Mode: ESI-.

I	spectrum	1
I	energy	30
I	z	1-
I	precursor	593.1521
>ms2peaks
mz 285.041 intensity 100 C15H9O6- / mz 283.025 intensity 95 / mz 593.152 intensity 57 C27H29O15- precursor / mz 430.091 intensity 56 / mz 431.099 intensity 40
mz 447.094 intensity 37 / mz 284.033 intensity 11 / mz 255.030 intensity 3 / mz 65.905 intensity 2 / mz 151.003 intensity 2
Level 2: Kaempferol-3-O-glucoside-7-O-rhamnoside | C27H30O15 | [M-H]- | CC1OC(Oc2cc(O)c3c(=O)c(OC4OC(CO)C(O)C(O)C4O)c(-c4ccc(O)cc4)oc3c2)C(O)C(O)C1O Isomers are not excluded. (Flavonoids). Elutes at 5.9 min.

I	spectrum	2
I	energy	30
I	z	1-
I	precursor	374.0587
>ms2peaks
mz 96.959 intensity 100 HO4S- / mz 374.059 intensity 84 C11H20NO9S2- precursor / mz 74.990 intensity 54 C2H3OS- / mz 95.951 intensity 40 / mz 79.956 intensity 11
mz 195.033 intensity 4 / mz 259.015 intensity 3 / mz 85.028 intensity 3 / mz 132.048 intensity 2 / mz 274.990 intensity 2
C11H20NO9S2-; most likely C11H21NO9S2 as [M-H]-. No structure assigned. Likely class: Organooxygen compounds. Elutes at 5.9 min.
Chance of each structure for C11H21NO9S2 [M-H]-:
  CCC(C)C(=NOS(=O)(=O)O)SC1OC(CO)C(O)C(O)C1O 0.13
  Butyl glucosinolate, CCCCC(=NOS(=O)(=O)O)SC1OC(CO)C(O)C(O)C1O 0.11
  2-Methylpropyl glucosinolate, CC(C)CC(=NOS(=O)(=O)O)SC1OC(CO)C(O)C(O)C1O 0.03
  something else 0.73

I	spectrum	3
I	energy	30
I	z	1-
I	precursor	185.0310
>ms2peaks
mz 97.003 intensity 100 C3HN2O2- loss of C2H4N2O2 / mz 142.025 intensity 77 C4H4N3O3- loss of HNCO / mz 114.030 intensity 48 C3H4N3O2- loss of C2HNO2 / mz 140.009 intensity 36 C4H2N3O3- loss of CH3NO / mz 99.019 intensity 21 C3H3N2O2- loss of C2H2N2O2
mz 71.024 intensity 10 C2H3N2O- / mz 185.033 intensity 3 / mz 72.008 intensity 2 / mz 96.019 intensity 1 / mz 69.009 intensity 1
Tentative composition C5H5N4O4-. Elutes at 5.9 min.

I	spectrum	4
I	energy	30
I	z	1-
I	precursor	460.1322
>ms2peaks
mz 96.959 intensity 100 HO4S- / mz 460.132 intensity 83 C16H30NO10S2- precursor / mz 95.951 intensity 37 / mz 74.990 intensity 26 C2H3OS- / mz 79.956 intensity 11
mz 259.013 intensity 4 / mz 274.989 intensity 3 / mz 85.028 intensity 2 / mz 59.013 intensity 2 / mz 218.121 intensity 2
C16H30NO10S2-; most likely C16H31NO10S2 as [M-H]-. No structure assigned. Likely class: Organooxygen compounds. Elutes at 5.9 min.
Chance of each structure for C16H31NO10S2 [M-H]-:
  O=S(=O)(O)ON=C(CCCCCCCCCO)SC1OC(CO)C(O)C(O)C1O (in silico) 0.05
  CCCC(O)CCCCCC(=NOS(=O)(=O)O)SC1OC(CO)C(O)C(O)C1O (in silico) 0.04
  CCC(O)CCCCCCC(=NOS(=O)(=O)O)SC1OC(CO)C(O)C(O)C1O (in silico) 0.03
  CC(O)CCCCCCCC(=NOS(=O)(=O)O)SC1OC(CO)C(O)C(O)C1O (in silico) 0.03
  something else 0.85

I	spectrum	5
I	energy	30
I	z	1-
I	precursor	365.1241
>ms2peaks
mz 249.113 intensity 100 C14H17O4- / mz 205.123 intensity 92 C13H17O2- / mz 161.133 intensity 48 C12H17- / mz 71.013 intensity 24 C3H3O2- / mz 173.008 intensity 23 C6H5O6-
mz 115.003 intensity 19 C4H3O4- / mz 61.987 intensity 14 / mz 233.883 intensity 3 / mz 129.019 intensity 3 / mz 133.013 intensity 2
Ion formula C18H21O8-; adduct and structure open. Elutes at 5.9 min.

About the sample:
Sample origin: Arabidopsis thaliana
Mass spectrometer: Thermo Q Exactive HF hybrid Orbitrap
Run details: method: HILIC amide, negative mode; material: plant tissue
Study: Arabidopsis Nit1 knockout metabolomics
